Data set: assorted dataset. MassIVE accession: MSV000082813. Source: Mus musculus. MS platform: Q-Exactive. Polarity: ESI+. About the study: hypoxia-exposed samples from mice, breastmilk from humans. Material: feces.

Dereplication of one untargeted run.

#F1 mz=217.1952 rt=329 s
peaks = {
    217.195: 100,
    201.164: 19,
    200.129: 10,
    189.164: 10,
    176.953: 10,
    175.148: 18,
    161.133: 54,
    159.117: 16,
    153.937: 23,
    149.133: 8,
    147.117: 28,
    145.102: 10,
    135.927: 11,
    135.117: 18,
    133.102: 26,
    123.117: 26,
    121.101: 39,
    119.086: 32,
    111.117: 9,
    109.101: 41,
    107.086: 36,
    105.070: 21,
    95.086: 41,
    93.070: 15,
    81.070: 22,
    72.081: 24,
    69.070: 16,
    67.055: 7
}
Ion formula C16H25+; adduct and structure open.
Fragment ions: 67.055 = C5H7+ loss of C11H18 | 69.070 = C5H9+ loss of C11H16 | 81.070 = C6H9+ loss of C10H16 | 93.070 = C7H9+ loss of C9H16 | 95.086 = C7H11+ loss of C9H14 | 105.070 = C8H9+ loss of C8H16 | 107.086 = C8H11+ loss of C8H14 | 109.101 = C8H13+ loss of C8H12 | 111.117 = C8H15+ loss of C8H10 | 119.086 = C9H11+ loss of C7H14 | 123.117 = C9H15+ loss of C7H10 | 133.102 = C10H13+ loss of C6H12 | 135.117 = C10H15+ loss of C6H10 | 145.102 = C11H13+ loss of C5H12 | 147.117 = C11H15+ loss of C5H10 | 149.133 = C11H17+ loss of C5H8 | 159.117 = C12H15+ loss of C4H10 | 161.133 = C12H17+ loss of C4H8 | 175.148 = C13H19+ loss of C3H6 | 189.164 = C14H21+ loss of C2H4 | 201.164 = C15H21+ loss of CH4 | 217.195 = C16H25+ (precursor)

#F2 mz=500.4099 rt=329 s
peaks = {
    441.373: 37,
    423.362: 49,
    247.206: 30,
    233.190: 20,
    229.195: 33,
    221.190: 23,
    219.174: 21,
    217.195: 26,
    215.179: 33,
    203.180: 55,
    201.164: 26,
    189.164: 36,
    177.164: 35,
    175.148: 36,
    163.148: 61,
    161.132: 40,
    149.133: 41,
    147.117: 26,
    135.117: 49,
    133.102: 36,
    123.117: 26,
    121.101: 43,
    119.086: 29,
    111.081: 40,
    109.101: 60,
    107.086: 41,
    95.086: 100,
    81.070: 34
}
Best ion formula, uncertain: C32H54NO3+.
Fragment ions: 81.070 = C6H9+ | 95.086 = C7H11+ | 107.086 = C8H11+ | 109.101 = C8H13+ | 111.081 = C7H11O+ | 119.086 = C9H11+ | 123.117 = C9H15+ | 133.102 = C10H13+ | 135.117 = C10H15+ | 147.117 = C11H15+ | 149.133 = C11H17+ | 161.132 = C12H17+ | 163.148 = C12H19+ | 175.148 = C13H19+ | 177.164 = C13H21+ | 189.164 = C14H21+ | 201.164 = C15H21+ | 203.180 = C15H23+ | 215.179 = C16H23+ | 217.195 = C16H25+ | 219.174 = C15H23O+ | 221.190 = C15H25O+ | 229.195 = C17H25+ | 233.190 = C16H25O+ | 247.206 = C17H27O+ | 423.362 = C30H47O+ loss of C2H7NO2 | 441.373 = C30H49O2+ loss of C2H5NO

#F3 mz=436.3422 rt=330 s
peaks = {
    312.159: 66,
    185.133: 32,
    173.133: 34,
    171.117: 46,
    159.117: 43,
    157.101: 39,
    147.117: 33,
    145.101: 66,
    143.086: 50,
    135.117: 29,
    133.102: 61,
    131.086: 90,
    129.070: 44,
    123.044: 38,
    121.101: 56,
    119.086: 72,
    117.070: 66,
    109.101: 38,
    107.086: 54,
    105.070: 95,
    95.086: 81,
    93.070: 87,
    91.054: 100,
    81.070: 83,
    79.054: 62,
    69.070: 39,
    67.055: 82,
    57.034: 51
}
Ion formula C26H46NO4+; adduct and structure open.
Fragment ions: 57.034 = C3H5O+ | 67.055 = C5H7+ | 69.070 = C5H9+ | 79.054 = C6H7+ | 81.070 = C6H9+ | 91.054 = C7H7+ | 93.070 = C7H9+ | 95.086 = C7H11+ | 105.070 = C8H9+ | 107.086 = C8H11+ | 109.101 = C8H13+ | 117.070 = C9H9+ | 119.086 = C9H11+ | 123.044 = C7H7O2+ | 129.070 = C10H9+ | 131.086 = C10H11+ | 133.102 = C10H13+ | 135.117 = C10H15+ | 143.086 = C11H11+ | 145.101 = C11H13+ | 147.117 = C11H15+ | 157.101 = C12H13+ | 159.117 = C12H15+ | 171.117 = C13H15+ | 173.133 = C13H17+ | 185.133 = C14H17+

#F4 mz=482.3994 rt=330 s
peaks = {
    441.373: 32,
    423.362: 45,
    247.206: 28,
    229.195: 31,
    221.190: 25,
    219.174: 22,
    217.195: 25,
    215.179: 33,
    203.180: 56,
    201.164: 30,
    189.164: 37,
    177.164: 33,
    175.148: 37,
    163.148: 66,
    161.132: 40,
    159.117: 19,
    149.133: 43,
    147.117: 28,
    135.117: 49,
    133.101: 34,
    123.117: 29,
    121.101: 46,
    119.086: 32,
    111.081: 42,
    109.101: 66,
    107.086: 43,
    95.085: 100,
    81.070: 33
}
Ion formula C32H52NO2+; adduct and structure open. This ion alone may not settle the call.
Fragment ions: 81.070 = C6H9+ | 95.085 = C7H11+ | 107.086 = C8H11+ | 109.101 = C8H13+ | 111.081 = C7H11O+ | 119.086 = C9H11+ | 123.117 = C9H15+ | 133.101 = C10H13+ | 135.117 = C10H15+ | 147.117 = C11H15+ | 149.133 = C11H17+ | 159.117 = C12H15+ | 161.132 = C12H17+ | 163.148 = C12H19+ | 175.148 = C13H19+ | 177.164 = C13H21+ | 189.164 = C14H21+ | 201.164 = C15H21+ | 203.180 = C15H23+ | 215.179 = C16H23+ | 217.195 = C16H25+ | 219.174 = C15H23O+ | 221.190 = C15H25O+ | 229.195 = C17H25+ | 247.206 = C17H27O+ | 423.362 = C30H47O+ loss of C2H5NO | 441.373 = C30H49O2+ loss of C2H3N

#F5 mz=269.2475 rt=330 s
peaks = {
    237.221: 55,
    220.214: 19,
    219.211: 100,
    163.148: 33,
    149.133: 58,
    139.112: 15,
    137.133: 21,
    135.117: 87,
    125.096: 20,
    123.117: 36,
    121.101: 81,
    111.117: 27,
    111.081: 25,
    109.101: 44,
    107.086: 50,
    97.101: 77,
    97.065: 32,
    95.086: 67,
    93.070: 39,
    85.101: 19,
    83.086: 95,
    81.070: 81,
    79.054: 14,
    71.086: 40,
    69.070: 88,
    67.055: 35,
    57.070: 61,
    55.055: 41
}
Ion formula C17H33O2+; adduct and structure open. Class: Fatty Acyls.
Fragment ions: 55.055 = C4H7+ | 57.070 = C4H9+ | 67.055 = C5H7+ | 69.070 = C5H9+ | 71.086 = C5H11+ loss of C12H22O2 | 79.054 = C6H7+ loss of C11H26O2 | 81.070 = C6H9+ loss of C11H24O2 | 83.086 = C6H11+ loss of C11H22O2 | 85.101 = C6H13+ loss of C11H20O2 | 93.070 = C7H9+ loss of C10H24O2 | 95.086 = C7H11+ loss of C10H22O2 | 97.065 = C6H9O+ loss of C11H24O | 97.101 = C7H13+ loss of C10H20O2 | 107.086 = C8H11+ loss of C9H22O2 | 109.101 = C8H13+ loss of C9H20O2 | 111.081 = C7H11O+ loss of C10H22O | 111.117 = C8H15+ loss of C9H18O2 | 123.117 = C9H15+ loss of C8H18O2 | 125.096 = C8H13O+ loss of C9H20O | 135.117 = C10H15+ loss of C7H18O2 | 137.133 = C10H17+ loss of C7H16O2 | 139.112 = C9H15O+ loss of C8H18O | 219.211 = C16H27+ loss of CH6O2 | 237.221 = C16H29O+ loss of CH4O
Chance of each structure for C17H34O3 [M+H-H2O]+: methyl 7-hydroxyhexadecanoate, CCCCCCCCCC(O)CCCCCC(=O)OC (0.07) | methyl 10-hydroxyhexadecanoate, CCCCCCC(O)CCCCCCCCC(=O)OC (0.07) | methyl 8-hydroxyhexadecanoate, CCCCCCCCC(O)CCCCCCC(=O)OC (0.06) | methyl 6-hydroxyhexadecanoate, CCCCCCCCCCC(O)CCCCC(=O)OC (0.05) | methyl 9-hydroxyhexadecanoate, CCCCCCCC(O)CCCCCCCC(=O)OC (0.03) | not listed (0.72)

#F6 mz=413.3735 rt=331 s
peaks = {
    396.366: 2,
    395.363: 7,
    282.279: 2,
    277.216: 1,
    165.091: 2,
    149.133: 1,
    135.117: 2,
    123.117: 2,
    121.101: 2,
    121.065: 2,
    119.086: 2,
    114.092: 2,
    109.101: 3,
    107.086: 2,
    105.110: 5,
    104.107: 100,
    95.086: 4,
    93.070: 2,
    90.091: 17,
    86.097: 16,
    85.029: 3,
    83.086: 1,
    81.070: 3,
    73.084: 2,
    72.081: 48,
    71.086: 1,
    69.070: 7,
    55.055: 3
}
Level 4: C24H48N2O3 | [M+H]+.
Fragment ions: 69.070 = C5H9+ | 72.081 = C4H10N+ | 86.097 = C5H12N+ | 90.091 = C4H12NO+ | 104.107 = C5H14NO+ | 395.363 = C24H47N2O2+ loss of H2O

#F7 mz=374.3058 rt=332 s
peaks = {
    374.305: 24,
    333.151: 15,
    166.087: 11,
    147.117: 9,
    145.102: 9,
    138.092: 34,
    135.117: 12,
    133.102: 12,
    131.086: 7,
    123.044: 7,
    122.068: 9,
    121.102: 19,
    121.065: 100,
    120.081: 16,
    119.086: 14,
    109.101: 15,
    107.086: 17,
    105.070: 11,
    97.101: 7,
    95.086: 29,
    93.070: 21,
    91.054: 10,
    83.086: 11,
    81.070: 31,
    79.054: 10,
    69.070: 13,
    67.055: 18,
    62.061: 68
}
[M+H]+ of NAE 22:5, C24H39NO2 (rule-based lipid annotation).
Fragment ions: 62.061 = C2H8NO+ | 67.055 = C5H7+ | 69.070 = C5H9+ | 79.054 = C6H7+ | 81.070 = C6H9+ | 83.086 = C6H11+ | 91.054 = C7H7+ | 93.070 = C7H9+ | 95.086 = C7H11+ | 97.101 = C7H13+ | 105.070 = C8H9+ | 107.086 = C8H11+ | 109.101 = C8H13+ | 119.086 = C9H11+ | 120.081 = C8H10N+ | 121.065 = C8H9O+ | 123.044 = C7H7O2+ | 131.086 = C10H11+ | 133.102 = C10H13+ | 135.117 = C10H15+ | 138.092 = C8H12NO+ | 145.102 = C11H13+ | 147.117 = C11H15+ | 166.087 = C9H12NO2+ | 374.305 = C24H40NO2+ (precursor)

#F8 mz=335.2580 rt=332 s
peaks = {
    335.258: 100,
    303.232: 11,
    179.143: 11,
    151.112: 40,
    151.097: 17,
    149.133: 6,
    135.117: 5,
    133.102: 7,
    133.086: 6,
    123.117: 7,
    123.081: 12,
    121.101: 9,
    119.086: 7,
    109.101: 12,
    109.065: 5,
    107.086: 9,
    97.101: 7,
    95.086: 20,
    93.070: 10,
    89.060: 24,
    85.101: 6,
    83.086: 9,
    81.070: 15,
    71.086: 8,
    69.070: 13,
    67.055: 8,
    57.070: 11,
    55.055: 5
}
Ion formula C21H35O3+; adduct and structure open.
Fragment ions: 55.055 = C4H7+ | 57.070 = C4H9+ | 67.055 = C5H7+ | 69.070 = C5H9+ | 71.086 = C5H11+ | 81.070 = C6H9+ | 83.086 = C6H11+ | 85.101 = C6H13+ | 93.070 = C7H9+ | 95.086 = C7H11+ | 97.101 = C7H13+ | 107.086 = C8H11+ | 109.065 = C7H9O+ | 109.101 = C8H13+ | 119.086 = C9H11+ | 123.081 = C8H11O+ | 123.117 = C9H15+ | 133.102 = C10H13+ | 135.117 = C10H15+ | 149.133 = C11H17+ loss of C10H18O3 | 151.112 = C10H15O+ loss of C11H20O2 | 179.143 = C12H19O+ loss of C9H16O2 | 303.232 = C20H31O2+ loss of CH4O | 335.258 = C21H35O3+ (precursor)

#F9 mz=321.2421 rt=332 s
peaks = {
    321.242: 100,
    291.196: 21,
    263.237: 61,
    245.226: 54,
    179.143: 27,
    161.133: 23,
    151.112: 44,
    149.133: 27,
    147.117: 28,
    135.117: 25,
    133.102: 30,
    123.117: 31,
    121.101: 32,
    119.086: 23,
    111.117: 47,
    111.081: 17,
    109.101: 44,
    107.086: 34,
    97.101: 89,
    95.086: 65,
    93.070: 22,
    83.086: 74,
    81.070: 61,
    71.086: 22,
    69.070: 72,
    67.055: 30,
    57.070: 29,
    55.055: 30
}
Best ion formula, uncertain: C20H33O3+.
Fragment ions: 55.055 = C4H7+ | 57.070 = C4H9+ | 67.055 = C5H7+ | 69.070 = C5H9+ | 71.086 = C5H11+ | 81.070 = C6H9+ | 83.086 = C6H11+ | 93.070 = C7H9+ | 95.086 = C7H11+ | 97.101 = C7H13+ | 107.086 = C8H11+ | 109.101 = C8H13+ | 111.081 = C7H11O+ | 111.117 = C8H15+ | 119.086 = C9H11+ | 123.117 = C9H15+ loss of C11H18O3 | 133.102 = C10H13+ loss of C10H20O3 | 135.117 = C10H15+ loss of C10H18O3 | 147.117 = C11H15+ loss of C9H18O3 | 149.133 = C11H17+ loss of C9H16O3 | 151.112 = C10H15O+ loss of C10H18O2 | 161.133 = C12H17+ loss of C8H16O3 | 179.143 = C12H19O+ loss of C8H14O2 | 245.226 = C18H29+ loss of C2H4O3 | 263.237 = C18H31O+ loss of C2H2O2 | 291.196 = C18H27O3+ loss of C2H6 | 321.242 = C20H33O3+ (precursor)

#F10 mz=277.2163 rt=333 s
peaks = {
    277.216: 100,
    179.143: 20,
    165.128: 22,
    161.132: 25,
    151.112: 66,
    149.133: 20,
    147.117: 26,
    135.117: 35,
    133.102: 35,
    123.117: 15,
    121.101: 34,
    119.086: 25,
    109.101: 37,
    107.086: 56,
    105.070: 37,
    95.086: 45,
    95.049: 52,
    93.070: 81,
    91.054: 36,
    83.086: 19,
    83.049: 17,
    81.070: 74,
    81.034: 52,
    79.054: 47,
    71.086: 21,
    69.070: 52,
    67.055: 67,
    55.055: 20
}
Ion formula C18H29O2+; adduct and structure open. May be an in-source fragment.
Fragment ions: 55.055 = C4H7+ | 67.055 = C5H7+ | 69.070 = C5H9+ | 71.086 = C5H11+ | 79.054 = C6H7+ loss of C12H22O2 | 81.034 = C5H5O+ loss of C13H24O | 81.070 = C6H9+ loss of C12H20O2 | 83.049 = C5H7O+ loss of C13H22O | 83.086 = C6H11+ loss of C12H18O2 | 91.054 = C7H7+ loss of C11H22O2 | 93.070 = C7H9+ loss of C11H20O2 | 95.049 = C6H7O+ loss of C12H22O | 95.086 = C7H11+ loss of C11H18O2 | 105.070 = C8H9+ loss of C10H20O2 | 107.086 = C8H11+ loss of C10H18O2 | 109.101 = C8H13+ loss of C10H16O2 | 119.086 = C9H11+ loss of C9H18O2 | 123.117 = C9H15+ loss of C9H14O2 | 133.102 = C10H13+ loss of C8H16O2 | 135.117 = C10H15+ loss of C8H14O2 | 147.117 = C11H15+ loss of C7H14O2 | 149.133 = C11H17+ loss of C7H12O2 | 151.112 = C10H15O+ loss of C8H14O | 161.132 = C12H17+ loss of C6H12O2 | 165.128 = C11H17O+ loss of C7H12O | 179.143 = C12H19O+ loss of C6H10O | 277.216 = C18H29O2+ (precursor)

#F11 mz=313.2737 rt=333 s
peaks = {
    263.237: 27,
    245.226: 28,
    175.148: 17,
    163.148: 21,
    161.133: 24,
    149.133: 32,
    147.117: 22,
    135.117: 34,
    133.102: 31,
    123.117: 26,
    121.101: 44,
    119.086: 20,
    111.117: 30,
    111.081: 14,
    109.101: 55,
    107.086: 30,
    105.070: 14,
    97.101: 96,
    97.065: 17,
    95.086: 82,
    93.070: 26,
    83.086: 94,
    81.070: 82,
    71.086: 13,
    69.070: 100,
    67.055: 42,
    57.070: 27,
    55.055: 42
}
Ion formula C19H37O3+; adduct and structure open. Class: Fatty Acyls.
Fragment ions: 55.055 = C4H7+ | 57.070 = C4H9+ | 67.055 = C5H7+ | 69.070 = C5H9+ | 71.086 = C5H11+ | 81.070 = C6H9+ | 83.086 = C6H11+ | 93.070 = C7H9+ | 95.086 = C7H11+ | 97.065 = C6H9O+ | 97.101 = C7H13+ | 105.070 = C8H9+ | 107.086 = C8H11+ | 109.101 = C8H13+ | 111.081 = C7H11O+ | 111.117 = C8H15+ | 119.086 = C9H11+ loss of C10H26O3 | 123.117 = C9H15+ loss of C10H22O3 | 133.102 = C10H13+ loss of C9H24O3 | 135.117 = C10H15+ loss of C9H22O3 | 147.117 = C11H15+ loss of C8H22O3 | 149.133 = C11H17+ loss of C8H20O3 | 161.133 = C12H17+ loss of C7H20O3 | 163.148 = C12H19+ loss of C7H18O3 | 245.226 = C18H29+ loss of CH8O3 | 263.237 = C18H31O+ loss of CH6O2

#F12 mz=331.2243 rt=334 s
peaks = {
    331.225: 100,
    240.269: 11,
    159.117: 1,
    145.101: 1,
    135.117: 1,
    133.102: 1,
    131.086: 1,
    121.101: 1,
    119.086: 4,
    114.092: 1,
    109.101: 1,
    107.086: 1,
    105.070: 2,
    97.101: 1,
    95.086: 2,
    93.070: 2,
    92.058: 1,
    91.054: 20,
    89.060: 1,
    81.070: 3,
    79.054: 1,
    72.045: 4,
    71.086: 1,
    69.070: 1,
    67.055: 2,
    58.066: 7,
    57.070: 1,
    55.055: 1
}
Ion formula C19H32NaO3+; adduct and structure open. This ion alone may not settle the call.
Fragment ions: 55.055 = C4H7+ | 57.070 = C4H9+ | 67.055 = C5H7+ | 69.070 = C5H9+ | 79.054 = C6H7+ | 81.070 = C6H9+ | 91.054 = C7H7+ | 93.070 = C7H9+ | 95.086 = C7H11+ | 105.070 = C8H9+ | 107.086 = C8H11+ | 109.101 = C8H13+ | 119.086 = C9H11+ | 131.086 = C10H11+ | 133.102 = C10H13+ loss of C9H19NaO3 | 135.117 = C10H15+ loss of C9H17NaO3 | 159.117 = C12H15+ loss of C7H17NaO3 | 331.225 = C19H32NaO3+ (precursor)

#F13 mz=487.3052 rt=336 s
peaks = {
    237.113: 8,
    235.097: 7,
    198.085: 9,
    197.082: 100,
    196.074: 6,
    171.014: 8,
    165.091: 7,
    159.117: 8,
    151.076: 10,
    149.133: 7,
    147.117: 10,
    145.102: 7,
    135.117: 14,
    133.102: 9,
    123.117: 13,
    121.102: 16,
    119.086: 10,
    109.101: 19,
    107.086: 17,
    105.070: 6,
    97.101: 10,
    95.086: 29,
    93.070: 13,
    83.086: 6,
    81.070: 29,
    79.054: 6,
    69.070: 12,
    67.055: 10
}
Ion formula C29H43O6+; adduct and structure open. Class: Prenol lipids.
Fragment ions: 67.055 = C5H7+ | 69.070 = C5H9+ | 79.054 = C6H7+ | 81.070 = C6H9+ | 83.086 = C6H11+ | 93.070 = C7H9+ | 95.086 = C7H11+ | 97.101 = C7H13+ | 105.070 = C8H9+ | 107.086 = C8H11+ | 109.101 = C8H13+ | 119.086 = C9H11+ | 123.117 = C9H15+ | 133.102 = C10H13+ | 135.117 = C10H15+ | 145.102 = C11H13+ | 147.117 = C11H15+ | 149.133 = C11H17+ | 151.076 = C9H11O2+ | 159.117 = C12H15+ | 165.091 = C10H13O2+ | 197.082 = C10H13O4+ | 235.097 = C13H15O4+ | 237.113 = C13H17O4+

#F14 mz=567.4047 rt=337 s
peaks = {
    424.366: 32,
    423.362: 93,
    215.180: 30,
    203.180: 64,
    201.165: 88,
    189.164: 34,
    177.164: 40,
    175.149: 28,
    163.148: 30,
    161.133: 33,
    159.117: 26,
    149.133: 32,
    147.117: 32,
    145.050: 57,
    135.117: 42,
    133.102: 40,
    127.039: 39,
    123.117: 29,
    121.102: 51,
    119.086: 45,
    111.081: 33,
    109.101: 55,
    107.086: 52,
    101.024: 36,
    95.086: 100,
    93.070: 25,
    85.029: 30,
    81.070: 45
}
Ion formula C36H55O5+; adduct and structure open. Class: Prenol lipids.
Fragment ions: 81.070 = C6H9+ | 85.029 = C4H5O2+ | 93.070 = C7H9+ | 95.086 = C7H11+ | 101.024 = C4H5O3+ | 107.086 = C8H11+ | 109.101 = C8H13+ | 111.081 = C7H11O+ | 119.086 = C9H11+ | 123.117 = C9H15+ | 127.039 = C6H7O3+ | 133.102 = C10H13+ | 135.117 = C10H15+ | 145.050 = C6H9O4+ | 147.117 = C11H15+ | 149.133 = C11H17+ | 159.117 = C12H15+ | 161.133 = C12H17+ | 163.148 = C12H19+ | 175.149 = C13H19+ | 177.164 = C13H21+ | 189.164 = C14H21+ | 201.165 = C15H21+ | 203.180 = C15H23+ | 215.180 = C16H23+ | 423.362 = C30H47O+ loss of C6H8O4

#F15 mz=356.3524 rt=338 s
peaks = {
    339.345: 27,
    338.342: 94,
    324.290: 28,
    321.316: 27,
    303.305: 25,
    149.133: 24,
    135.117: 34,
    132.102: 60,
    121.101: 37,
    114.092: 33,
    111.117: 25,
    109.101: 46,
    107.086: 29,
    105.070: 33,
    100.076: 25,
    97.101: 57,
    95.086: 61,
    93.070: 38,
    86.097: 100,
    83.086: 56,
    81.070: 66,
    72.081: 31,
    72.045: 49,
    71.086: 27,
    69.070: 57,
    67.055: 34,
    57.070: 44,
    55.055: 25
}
C22H46NO2+; most likely C22H45NO2 as [M+H]+. No structure assigned.
Fragment ions: 55.055 = C4H7+ | 57.070 = C4H9+ | 67.055 = C5H7+ | 69.070 = C5H9+ | 71.086 = C5H11+ | 72.045 = C3H6NO+ | 72.081 = C4H10N+ | 81.070 = C6H9+ | 83.086 = C6H11+ | 86.097 = C5H12N+ | 93.070 = C7H9+ | 95.086 = C7H11+ | 97.101 = C7H13+ | 100.076 = C5H10NO+ | 105.070 = C8H9+ | 107.086 = C8H11+ | 109.101 = C8H13+ | 111.117 = C8H15+ | 114.092 = C6H12NO+ | 132.102 = C6H14NO2+ | 135.117 = C10H15+ | 149.133 = C11H17+ | 303.305 = C22H39+ loss of 2 H2O + NH3 | 321.316 = C22H41O+ loss of H2O + NH3 | 338.342 = C22H44NO+ loss of H2O

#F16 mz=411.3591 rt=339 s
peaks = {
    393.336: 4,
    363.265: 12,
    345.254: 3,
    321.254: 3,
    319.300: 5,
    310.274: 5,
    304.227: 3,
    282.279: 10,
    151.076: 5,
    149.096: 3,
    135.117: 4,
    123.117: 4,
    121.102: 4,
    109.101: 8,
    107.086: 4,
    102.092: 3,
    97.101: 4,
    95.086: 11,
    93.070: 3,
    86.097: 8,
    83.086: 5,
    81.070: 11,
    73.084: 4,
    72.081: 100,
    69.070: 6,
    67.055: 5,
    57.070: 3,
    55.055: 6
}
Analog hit: FA 19:2 amide of putrescine | [M+H]+ | delta +46.0055 | +CH2O2. Likely C24H46N2O3, observed as [M+H]+. The formula is firmer than the structure.
Fragment ions: 55.055 = C4H7+ | 57.070 = C4H9+ | 67.055 = C5H7+ | 69.070 = C5H9+ | 72.081 = C4H10N+ | 81.070 = C6H9+ | 83.086 = C6H11+ | 93.070 = C7H9+ | 95.086 = C7H11+ | 97.101 = C7H13+ | 107.086 = C8H11+ | 109.101 = C8H13+ | 123.117 = C9H15+ | 135.117 = C10H15+ | 151.076 = C9H11O2+

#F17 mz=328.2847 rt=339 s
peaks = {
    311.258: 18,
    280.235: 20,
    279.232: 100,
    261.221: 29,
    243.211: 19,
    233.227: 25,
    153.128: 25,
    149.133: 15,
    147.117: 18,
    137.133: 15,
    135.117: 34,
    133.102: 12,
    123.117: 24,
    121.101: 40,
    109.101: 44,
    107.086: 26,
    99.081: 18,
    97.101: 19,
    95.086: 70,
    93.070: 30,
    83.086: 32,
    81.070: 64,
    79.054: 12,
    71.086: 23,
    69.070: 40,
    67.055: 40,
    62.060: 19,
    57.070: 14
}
Ion formula C19H38NO3+; adduct and structure open.
Fragment ions: 57.070 = C4H9+ | 67.055 = C5H7+ | 69.070 = C5H9+ | 71.086 = C5H11+ | 79.054 = C6H7+ | 81.070 = C6H9+ | 83.086 = C6H11+ | 93.070 = C7H9+ | 95.086 = C7H11+ | 97.101 = C7H13+ | 99.081 = C6H11O+ | 107.086 = C8H11+ | 109.101 = C8H13+ | 123.117 = C9H15+ | 133.102 = C10H13+ loss of C9H25NO3 | 135.117 = C10H15+ loss of C9H23NO3 | 137.133 = C10H17+ loss of C9H21NO3 | 147.117 = C11H15+ loss of C8H23NO3 | 149.133 = C11H17+ loss of C8H21NO3 | 153.128 = C10H17O+ loss of C9H21NO2 | 233.227 = C17H29+ loss of C2H9NO3 | 243.211 = C18H27+ loss of CH11NO3 | 261.221 = C18H29O+ loss of CH9NO2 | 279.232 = C18H31O2+ loss of CH7NO | 311.258 = C19H35O3+ loss of NH3

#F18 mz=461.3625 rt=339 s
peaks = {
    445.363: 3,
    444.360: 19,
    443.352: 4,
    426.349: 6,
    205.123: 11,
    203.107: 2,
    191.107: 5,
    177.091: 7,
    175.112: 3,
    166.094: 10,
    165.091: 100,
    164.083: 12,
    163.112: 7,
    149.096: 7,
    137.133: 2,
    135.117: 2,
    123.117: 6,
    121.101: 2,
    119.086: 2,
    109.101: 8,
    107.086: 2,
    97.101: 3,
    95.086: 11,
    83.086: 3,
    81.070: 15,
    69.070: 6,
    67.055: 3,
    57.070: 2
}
Ion formula C29H49O4+; adduct and structure open. Class: Prenol lipids.
Fragment ions: 69.070 = C5H9+ | 81.070 = C6H9+ | 95.086 = C7H11+ | 109.101 = C8H13+ | 123.117 = C9H15+ | 149.096 = C10H13O+ | 163.112 = C11H15O+ | 164.083 = C10H12O2+• | 165.091 = C10H13O2+ | 177.091 = C11H13O2+ | 191.107 = C12H15O2+ | 205.123 = C13H17O2+ | 443.352 = C29H47O3+ loss of H2O | 444.360 = C29H48O3+•

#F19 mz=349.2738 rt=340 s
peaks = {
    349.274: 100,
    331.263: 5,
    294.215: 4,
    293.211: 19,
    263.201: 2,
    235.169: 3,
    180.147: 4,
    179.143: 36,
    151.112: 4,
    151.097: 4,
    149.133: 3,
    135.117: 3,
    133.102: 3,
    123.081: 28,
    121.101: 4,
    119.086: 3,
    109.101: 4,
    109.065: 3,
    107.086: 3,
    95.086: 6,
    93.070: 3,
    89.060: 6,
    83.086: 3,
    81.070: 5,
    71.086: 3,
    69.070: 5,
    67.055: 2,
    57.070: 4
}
Ion formula C22H37O3+; adduct and structure open.
Fragment ions: 57.070 = C4H9+ | 67.055 = C5H7+ | 69.070 = C5H9+ | 71.086 = C5H11+ | 81.070 = C6H9+ | 83.086 = C6H11+ | 93.070 = C7H9+ | 95.086 = C7H11+ | 107.086 = C8H11+ | 109.065 = C7H9O+ | 109.101 = C8H13+ | 119.086 = C9H11+ | 123.081 = C8H11O+ | 133.102 = C10H13+ | 135.117 = C10H15+ | 149.133 = C11H17+ | 151.112 = C10H15O+ loss of C12H22O2 | 179.143 = C12H19O+ loss of C10H18O2 | 235.169 = C15H23O2+ loss of C7H14O | 263.201 = C17H27O2+ loss of C5H10O | 293.211 = C18H29O3+ loss of C4H8 | 331.263 = C22H35O2+ loss of H2O | 349.274 = C22H37O3+ (precursor)

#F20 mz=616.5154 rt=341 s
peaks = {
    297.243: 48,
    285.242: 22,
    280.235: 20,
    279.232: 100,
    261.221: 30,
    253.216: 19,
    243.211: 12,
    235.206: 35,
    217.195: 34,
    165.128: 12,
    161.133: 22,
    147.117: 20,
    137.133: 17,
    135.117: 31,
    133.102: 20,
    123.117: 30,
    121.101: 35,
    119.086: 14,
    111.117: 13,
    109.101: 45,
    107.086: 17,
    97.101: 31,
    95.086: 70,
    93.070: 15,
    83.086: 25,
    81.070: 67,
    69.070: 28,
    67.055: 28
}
Ion formula C35H70NO7+; adduct and structure open. Class: Fatty Acyls.
Fragment ions: 67.055 = C5H7+ | 69.070 = C5H9+ | 81.070 = C6H9+ | 83.086 = C6H11+ | 93.070 = C7H9+ | 95.086 = C7H11+ | 97.101 = C7H13+ | 107.086 = C8H11+ | 109.101 = C8H13+ | 111.117 = C8H15+ | 119.086 = C9H11+ | 123.117 = C9H15+ | 133.102 = C10H13+ | 135.117 = C10H15+ | 137.133 = C10H17+ | 147.117 = C11H15+ | 161.133 = C12H17+ | 165.128 = C11H17O+ | 217.195 = C16H25+ | 235.206 = C16H27O+ | 243.211 = C18H27+ | 253.216 = C16H29O2+ | 261.221 = C18H29O+ | 279.232 = C18H31O2+ | 285.242 = C17H33O3+ | 297.243 = C18H33O3+

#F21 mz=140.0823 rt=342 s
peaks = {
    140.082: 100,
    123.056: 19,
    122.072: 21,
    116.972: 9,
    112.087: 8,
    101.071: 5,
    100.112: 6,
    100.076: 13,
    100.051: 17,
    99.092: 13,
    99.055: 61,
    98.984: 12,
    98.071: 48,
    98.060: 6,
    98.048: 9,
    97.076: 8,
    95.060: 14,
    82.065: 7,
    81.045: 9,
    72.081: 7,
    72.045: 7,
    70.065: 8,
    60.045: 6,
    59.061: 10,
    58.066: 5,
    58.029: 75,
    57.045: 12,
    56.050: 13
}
Ion formula C6H10N3O+; adduct and structure open.
Fragment ions: 56.050 = C3H6N+ loss of C3H4N2O | 57.045 = C2H5N2+ loss of C4H5NO | 58.029 = C2H4NO+ loss of C4H6N2 | 58.066 = C3H8N+ loss of C3H2N2O | 59.061 = C2H7N2+ loss of C4H3NO | 60.045 = C2H6NO+ loss of C4H4N2 | 70.065 = C4H8N+ loss of C2H2N2O | 72.045 = C3H6NO+ loss of C3H4N2 | 72.081 = C4H10N+ loss of C2N2O | 81.045 = C4H5N2+ loss of C2H5NO | 82.065 = C5H8N+ loss of CH2N2O | 95.060 = C5H7N2+ loss of CH3NO | 97.076 = C5H9N2+ loss of HNCO | 98.060 = C5H8NO+ loss of CH2N2 | 98.071 = C4H8N3+ loss of C2H2O | 99.055 = C4H7N2O+ loss of C2H3N | 100.051 = C3H6N3O+ loss of C3H4 | 100.076 = C5H10NO+ loss of CN2 | 101.071 = C4H9N2O+ loss of C2HN | 112.087 = C5H10N3+ loss of CO | 122.072 = C6H8N3+ loss of H2O | 123.056 = C6H7N2O+ loss of NH3 | 140.082 = C6H10N3O+ (precursor)

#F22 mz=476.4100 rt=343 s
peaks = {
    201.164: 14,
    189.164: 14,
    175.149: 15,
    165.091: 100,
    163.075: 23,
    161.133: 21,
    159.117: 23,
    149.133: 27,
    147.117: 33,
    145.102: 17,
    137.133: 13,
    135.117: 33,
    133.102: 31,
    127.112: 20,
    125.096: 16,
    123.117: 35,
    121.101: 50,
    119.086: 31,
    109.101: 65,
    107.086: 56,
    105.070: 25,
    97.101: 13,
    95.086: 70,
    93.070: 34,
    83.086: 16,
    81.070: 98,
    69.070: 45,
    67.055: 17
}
C30H54NO3+; most likely C30H50O3 as [M+NH4]+. No structure assigned. Class: Prenol lipids.
Fragment ions: 67.055 = C5H7+ | 69.070 = C5H9+ | 81.070 = C6H9+ | 83.086 = C6H11+ | 93.070 = C7H9+ | 95.086 = C7H11+ | 97.101 = C7H13+ | 105.070 = C8H9+ | 107.086 = C8H11+ | 109.101 = C8H13+ | 119.086 = C9H11+ | 123.117 = C9H15+ | 125.096 = C8H13O+ | 127.112 = C8H15O+ | 133.102 = C10H13+ | 135.117 = C10H15+ | 137.133 = C10H17+ | 145.102 = C11H13+ | 147.117 = C11H15+ | 149.133 = C11H17+ | 159.117 = C12H15+ | 161.133 = C12H17+ | 163.075 = C10H11O2+ | 165.091 = C10H13O2+ | 175.149 = C13H19+ | 189.164 = C14H21+ | 201.164 = C15H21+
